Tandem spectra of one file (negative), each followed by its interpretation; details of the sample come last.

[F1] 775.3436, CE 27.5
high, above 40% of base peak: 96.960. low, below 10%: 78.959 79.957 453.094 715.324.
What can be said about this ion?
No confident match or formula.

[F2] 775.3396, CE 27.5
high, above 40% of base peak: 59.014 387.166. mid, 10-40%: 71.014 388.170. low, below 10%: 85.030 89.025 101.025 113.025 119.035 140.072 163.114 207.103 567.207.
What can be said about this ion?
Ion formula C36H55O18-; adduct and structure open. Estimated probability 0.95.
Annotated peaks: 387.166 C18H27O9-; 207.103 C12H15O3-; 113.025 C5H5O3-; 101.025 C4H5O3-; 89.025 C3H5O3-; 71.014 C3H3O2-; 59.014 C2H3O2-

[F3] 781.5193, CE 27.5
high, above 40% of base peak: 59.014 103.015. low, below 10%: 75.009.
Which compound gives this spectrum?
Not annotated.

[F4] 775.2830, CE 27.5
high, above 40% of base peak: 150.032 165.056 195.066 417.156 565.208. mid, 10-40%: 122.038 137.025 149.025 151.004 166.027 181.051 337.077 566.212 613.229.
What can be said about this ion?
Likely formula C38H48O17 ([M-H]-, ion C38H47O17-). Likely class: Lignan glycosides. Estimated probability 0.99.
Annotated peaks: 613.229 C32H37O12-; 565.208 C31H33O10-; 417.156 C22H25O8-; 337.077 C12H17O11-; 195.066 C10H11O4-; 181.051 C9H9O4-; 166.027 C8H6O4-•; 165.056 C9H9O3-; 150.032 C8H6O3-•; 149.025 C8H5O3-; 137.025 C7H5O3-; 122.038 C7H6O2-•

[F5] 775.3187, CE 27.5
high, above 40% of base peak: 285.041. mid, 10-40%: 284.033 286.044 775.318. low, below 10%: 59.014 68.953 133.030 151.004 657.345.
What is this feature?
Unknown.

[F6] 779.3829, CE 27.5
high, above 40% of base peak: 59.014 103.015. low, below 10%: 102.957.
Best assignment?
No confident match or formula.

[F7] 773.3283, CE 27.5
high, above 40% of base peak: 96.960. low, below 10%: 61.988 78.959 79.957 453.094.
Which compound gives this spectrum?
Not annotated.

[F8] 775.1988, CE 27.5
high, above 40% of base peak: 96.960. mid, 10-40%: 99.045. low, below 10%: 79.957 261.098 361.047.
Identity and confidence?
No confident match or formula.

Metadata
Organism listed for the study: Platycodon grandiflorus
Acquired on: Q Exactive
Study: Reference metabolome of Platycodon grandiflorus, several tissues, redundant spectra removed
